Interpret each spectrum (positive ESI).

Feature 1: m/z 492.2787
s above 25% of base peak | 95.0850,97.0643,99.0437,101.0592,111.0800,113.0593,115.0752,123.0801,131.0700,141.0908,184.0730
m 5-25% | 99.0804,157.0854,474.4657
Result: Composition C23H42NO10+; not identified further. (p = 0.95). Retention 5.4 min.
Peak formulas, by exact mass: 184.0730 = C9H12O4+•; 157.0854 = C8H13O3+; 141.0908 = C8H13O2+; 131.0700 = C6H11O3+; 123.0801 = C8H11O+; 115.0752 = C6H11O2+; 113.0593 = C6H9O2+; 111.0800 = C7H11O+; 101.0592 = C5H9O2+; 99.0804 = C6H11O+; 99.0437 = C5H7O2+; 97.0643 = C6H9O+; 95.0850 = C7H11+

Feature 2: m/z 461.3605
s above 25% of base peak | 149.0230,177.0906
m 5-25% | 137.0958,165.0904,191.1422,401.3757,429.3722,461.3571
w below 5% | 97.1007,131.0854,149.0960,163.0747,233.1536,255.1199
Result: Best ion formula, uncertain: C29H49O4+. (p = 0.83). Retention 16.2 min.
Peak formulas, by exact mass: 461.3571 = C29H49O4+ precursor; 191.1422 = C13H19O+; 177.0906 = C11H13O2+; 165.0904 = C10H13O2+; 149.0960 = C10H13O+; 149.0230 = C8H5O3+; 137.0958 = C9H13O+

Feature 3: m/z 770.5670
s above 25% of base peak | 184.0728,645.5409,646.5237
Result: Best ion formula, uncertain: C43H81NO8P+. Retention 18.2 min.
Peak formulas, by exact mass: 184.0728 = C5H15NO4P+

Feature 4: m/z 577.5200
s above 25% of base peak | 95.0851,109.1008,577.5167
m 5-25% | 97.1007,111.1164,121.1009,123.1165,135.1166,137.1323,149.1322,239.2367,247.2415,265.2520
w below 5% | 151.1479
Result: Ion C37H69O4+, likely [M+H-H2O]+ of C37H70O5; structure open. Likely class: Glycerolipids. (p = 0.95). Retention 27.7 min.
Peak formulas, by exact mass: 577.5167 = C37H69O4+ precursor; 265.2520 = C18H33O+; 247.2415 = C18H31+; 239.2367 = C16H31O+; 151.1479 = C11H19+; 149.1322 = C11H17+; 137.1323 = C10H17+; 135.1166 = C10H15+; 123.1165 = C9H15+; 121.1009 = C9H13+; 111.1164 = C8H15+; 109.1008 = C8H13+; 97.1007 = C7H13+; 95.0851 = C7H11+

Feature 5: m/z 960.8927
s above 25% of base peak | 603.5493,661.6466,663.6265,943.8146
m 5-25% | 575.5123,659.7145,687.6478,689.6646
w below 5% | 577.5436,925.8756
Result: Composition C61H118NO6+; not identified further. Likely class: Glycerolipids. (p = 0.91). Retention 30.5 min.
Peak formulas, by exact mass: 687.6478 = C42H87O6+; 663.6265 = C43H83O4+; 661.6466 = C44H85O3+

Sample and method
Instrument: LTQ Velos ETD
This injection: method: LC-MS/MS lipidomics, positive mode; run type: pooled QC
Study: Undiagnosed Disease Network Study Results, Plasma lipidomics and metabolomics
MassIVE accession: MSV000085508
